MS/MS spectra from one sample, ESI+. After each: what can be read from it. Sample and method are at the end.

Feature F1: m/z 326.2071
strong (>30%): 70.0654 [C4H8N+] 86.0965 [C5H12N+] 229.1542 [C11H21N2O3+ (loss of C5H7NO)]
medium (5-30%): 72.0810 [C4H10N+] 84.0444 [C4H6NO+] 110.0714 [C5H8N3+] 116.0703 [C5H10NO2+] 120.0806 [C8H10N+] 126.0547 [C6H8NO2+] 129.1023 156.0767 [C6H10N3O2+] 183.1498 [C10H19N2O+] 213.1231 [C10H17N2O3+] 326.2079 [C16H28N3O4+ (precursor)]
Annotation: Ion C16H28N3O4+, likely [M+H]+ of C16H27N3O4; structure open. Confidence 0.94. Eluted at 1.2 min.
Structure candidates for C16H27N3O4 [M+H]+, most likely first: Pro-Ile-Pro, CCC(C)C(NC(=O)C1CCCN1)C(=O)N1CCCC1C(=O)O 15% | Ile-Pro-Pro, CCC(C)C(N)C(=O)N1CCCC1C(=O)N1CCCC1C(=O)O 8% | Pro-Leu-Pro, CC(C)CC(NC(=O)C1CCCN1)C(=O)N1CCCC1C(=O)O 7% | other 70%

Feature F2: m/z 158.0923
strong (>30%): 70.0654 [C4H8N+ (loss of C2H4N2O2)] 112.0868 [C5H10N3+ (loss of CH2O2)] 158.0924 [C6H12N3O2+ (precursor)]
medium (5-30%): 111.0746 116.0705 [C5H10NO2+ (loss of CH2N2)]
weak (<5%): 98.0600 [C5H8NO+ (loss of CH4N2O)] 110.0712 [C5H8N3+ (loss of CH4O2)] 113.0709 [C5H9N2O+ (loss of CH3NO)] 115.0865 [C5H11N2O+ (loss of HNCO)] 141.0657 [C6H9N2O2+ (loss of NH3)]
Annotation: Composition C6H12N3O2+; not identified further. Class: Carboxylic acids and derivatives. May be an in-source fragment. Confidence 1.00. Eluted at 0.2 min.

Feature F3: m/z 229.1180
strong (>30%): 70.0654 [C4H8N+]
medium (5-30%): 72.0810 [C4H10N+] 84.0445 [C4H6NO+] 86.0965 [C5H12N+] 141.1022 183.1129 [C9H15N2O2+ (loss of CH2O2)]
weak (<5%): 83.0605 84.0809 [C5H10N+] 118.0862 [C5H12NO2+] 129.1021 166.0863 201.1234 [C9H17N2O3+ (loss of CO)]
Annotation: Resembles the [M+H]+ spectrum of H-Pro-Val-OH (CC(C)C(NC(=O)C1CCCN1)C(=O)O, m/z 215.1390); the precursor differs by +O -H2. So [M+H]+ of C10H16N2O4. Suggests CH2 oxidized to a carbonyl. Treat the relationship as a lead only. Eluted at 0.4 min.

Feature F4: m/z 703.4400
strong (>30%): 70.0655 [C4H8N+] 72.0811 [C4H10N+] 86.0965 [C5H12N+] 136.0757 [C8H10NO+] 199.1805 [C11H23N2O+] 227.1756 [C12H23N2O2+]
medium (5-30%): 84.0446 [C4H6NO+] 116.0707 [C5H10NO2+] 120.0808 [C8H10N+] 171.1491 [C9H19N2O+] 215.1386 [C10H19N2O3+] 263.1394 [C14H19N2O3+] 279.1333 [C14H19N2O4+] 326.2440 [C17H32N3O3+]
Annotation: Ion C36H59N6O8+, likely [M+H]+ of C36H58N6O8; structure open. Class: Carboxylic acids and derivatives. Confidence 0.92. Eluted at 3.5 min.
Structure candidates for C36H58N6O8 [M+H]+, most likely first: CC(C)CC(N)C(=O)NC(CC(C)C)C(=O)NC(C(=O)NC(C(=O)NC(Cc1ccc(O)cc1)C(=O)N1CCCC1C(=O)O)C(C)C)C(C)C (in silico) 14% | other 86%

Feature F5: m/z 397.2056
strong (>30%): 70.0654 [C4H8N+] 86.0964 [C5H12N+] 110.0713 [C5H8N3+] 156.0769 [C6H10N3O2+] 213.1233 [C10H17N2O3+] 229.1554
medium (5-30%): 72.0811 [C4H10N+] 84.0809 [C5H10N+] 116.0705 [C5H10NO2+] 120.0807 [C8H10N+] 129.1020 136.0762 [C8H10NO+] 187.1443 [C9H19N2O2+] 397.2076 [C16H30N4NaO6+ (precursor)]
Annotation: Ion C16H30N4NaO6+, likely [M+Na]+ of C16H30N4O6; structure open. This ion alone may not settle the call. Confidence 0.91. Eluted at 1.8 min.

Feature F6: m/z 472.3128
strong (>30%): 86.0964 [C5H12N+] 147.0763 [C5H11N2O3+] 260.1601 [C11H22N3O4+]
medium (5-30%): 70.0653 [C4H8N+] 72.0810 [C4H10N+] 84.0444 [C4H6NO+] 84.0808 [C5H10N+] 110.0712 [C5H8N3+] 129.1020 130.0498 [C5H8NO3+] 156.0766 [C6H10N3O2+] 185.1647 [C10H21N2O+] 199.1804 [C11H23N2O+] 213.1595 [C11H21N2O2+]
Annotation: Ion C22H42N5O6+, likely [M+H]+ of C22H41N5O6; structure open. Confidence 0.96. Eluted at 2.3 min.

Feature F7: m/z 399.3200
strong (>30%): 81.0702 [C6H9+] 87.0552 [C3H7N2O+] 95.0855 [C7H11+] 109.1009 [C8H13+] 121.1009 [C9H13+] 133.0607 [C4H9N2O3+] 133.1011 [C10H13+] 135.1166 [C10H15+] 147.1165 [C11H15+] 161.1321 [C12H17+] 215.1805
medium (5-30%): 107.0854 [C8H11+] 119.0855 [C9H11+] 175.1477 [C13H19+]
Annotation: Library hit: CCCCCCCCCCCCCCCCCC(=O)NC(CC(N)=O)C(=O)O; C22H42N2O4; [M+H]+. The spectrum does not place double bonds or branches. Eluted at 5.7 min.

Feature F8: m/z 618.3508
strong (>30%): 70.0655 [C4H8N+] 86.0965 [C5H12N+] 263.1389 [C14H19N2O3+]
medium (5-30%): 72.0811 [C4H10N+] 84.0447 [C4H6NO+] 84.0809 [C5H10N+] 102.0551 [C4H8NO2+] 110.0716 [C5H8N3+] 120.0809 [C8H10N+] 129.1022 159.0918 [C10H11N2+] 215.1393 [C10H19N2O3+] 243.1344 [C11H19N2O4+] 264.1427
Annotation: Composition C31H48N5O8+; not identified further. Confidence 0.97. Eluted at 3.5 min.

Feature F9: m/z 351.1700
strong (>30%): 86.0965 [C5H12N+] 120.0808 [C8H10N+]
medium (5-30%): 70.0655 [C4H8N+] 72.0810 [C4H10N+] 84.0446 [C4H6NO+] 84.0810 [C5H10N+] 101.0713 [C4H9N2O+] 110.0714 129.1023 166.0863 [C9H12NO2+] 168.0771 203.1030 223.1080 [C11H15N2O3+] 333.1565
Annotation: Formula C21H22N2O3 ([M+H]+), rings plus double bonds: 12. No structure assigned. Eluted at 0.7 min.

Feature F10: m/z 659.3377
strong (>30%): 70.0654 [C4H8N+] 72.0811 [C4H10N+] 86.0965 [C5H12N+] 169.0972 [C8H13N2O2+]
medium (5-30%): 84.0445 [C4H6NO+] 116.0707 [C5H10NO2+] 120.0807 [C8H10N+] 129.1024 141.1021 [C7H13N2O+] 143.1179 [C7H15N2O+] 215.1395 [C10H19N2O3+] 249.1233 [C13H17N2O3+] 268.1656 [C13H22N3O3+] 356.1593
Annotation: Ion C32H47N6O9+, likely [M+H]+ of C32H46N6O9; structure open. Confidence 0.94. Eluted at 3.1 min.

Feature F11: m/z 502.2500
strong (>30%): 70.0654 [C4H8N+] 72.0810 [C4H10N+] 86.0965 [C5H12N+] 229.1547 [C11H21N2O3+]
medium (5-30%): 84.0445 [C4H6NO+] 84.0808 [C5H10N+] 127.0866 [C6H11N2O+] 129.1022 130.0498 [C5H8NO3+] 147.0763 [C5H11N2O3+] 155.0815 [C7H11N2O2+] 242.1499 [C11H20N3O3+] 261.1441 [C11H21N2O5+] 286.1751 [C13H24N3O4+]
Annotation: Ion C21H36N5O9+, likely [M+H]+ of C21H35N5O9; structure open. Class: Polypeptides. Confidence 0.91. Eluted at 2.0 min.

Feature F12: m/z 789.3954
strong (>30%): 70.0654 [C4H8N+] 84.0809 [C5H10N+] 86.0965 [C5H12N+] 87.0553 [C3H7N2O+] 102.0550 [C4H8NO2+] 129.1021 147.0765 [C5H11N2O3+] 197.1280 [C10H17N2O2+] 199.0716 [C8H11N2O4+] 201.1228 [C9H17N2O3+] 215.1393 [C10H19N2O3+] 217.0820 [C8H13N2O5+]
medium (5-30%): 225.1240 [C11H17N2O3+] 343.1628 [C15H19N8O2+]
Annotation: Ion C33H57N8O14+, likely [M+H]+ of C33H56N8O14; structure open. Confidence 0.92. Eluted at 2.4 min.

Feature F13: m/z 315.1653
strong (>30%): 86.0965 [C5H12N+] 102.0914 [C5H12NO+]
medium (5-30%): 70.0654 [C4H8N+] 72.0809 [C4H10N+] 84.0445 [C4H6NO+] 84.0808 [C5H10N+] 123.1166 [C9H15+] 129.1021 180.1133 [C9H14N3O+] 184.0719 [C7H10N3O3+] 199.1801 [C11H23N2O+] 201.1236 [C9H17N2O3+] 226.1189 [C10H16N3O3+ (loss of C3H7NO2)] 298.1396 [C13H20N3O5+ (loss of NH3)]
Annotation: Composition C13H23N4O5+; not identified further. Confidence 0.91. Eluted at 1.6 min.

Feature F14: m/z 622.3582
strong (>30%): 70.0654 [C4H8N+] 86.0966 [C5H12N+] 120.0808 [C8H10N+] 129.1023 173.1285 [C8H17N2O2+] 201.1232 [C9H17N2O3+]
medium (5-30%): 72.0811 [C4H10N+] 84.0444 [C4H6NO+] 84.0809 [C5H10N+] 101.0708 [C4H9N2O+] 104.0527 110.0711 [C5H8N3+] 165.1022 [C9H13N2O+] 203.1023 [C8H15N2O4+]
Annotation: Ion C29H48N7O8+, likely [M+H]+ of C29H47N7O8; structure open. Confidence 0.92. Eluted at 2.0 min.
Structure candidates for C29H47N7O8 [M+H]+, most likely first: CCC(C)C(NC(=O)C(N)CO)C(=O)NC(Cc1ccccc1)C(=O)NC(CCC(N)=O)C(=O)NC(CCCCN)C(=O)O (in silico) 19% | other 81%

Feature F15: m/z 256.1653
strong (>30%): 83.0605 [C4H7N2+] 86.0966 [C5H12N+] 196.1445 [C10H18N3O+ (loss of C2H4O2)] 256.1646 [C12H22N3O3+ (precursor)]
medium (5-30%): 70.0654 [C4H8N+] 84.0445 [C4H6NO+] 84.0810 [C5H10N+] 110.0710 [C5H8N3+] 140.0686 146.1176 [C7H16NO2+] 197.1286 [C10H17N2O2+ (loss of C2H5NO)]
Annotation: Composition C12H22N3O3+; not identified further. This ion alone may not settle the call. Confidence 0.91. Eluted at 1.5 min.

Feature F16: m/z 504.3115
strong (>30%): 504.3125 [C27H47NNaO4S+ (precursor)]
medium (5-30%): 148.0042 [C2H7NNaO3S+] 486.2644
weak (<5%): 63.0563 86.0967 [C5H12N+] 137.0857 381.8553
Annotation: Ion C27H47NNaO4S+, likely [M+Na]+ of C27H47NO4S; structure open. This ion alone may not settle the call. Confidence 0.92. Eluted at 5.0 min.

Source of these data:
Species: Mus musculus
MS platform: Q Exactive
Sample: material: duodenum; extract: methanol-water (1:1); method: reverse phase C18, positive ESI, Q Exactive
Title: ABX 3D Mouse Plates 1-16
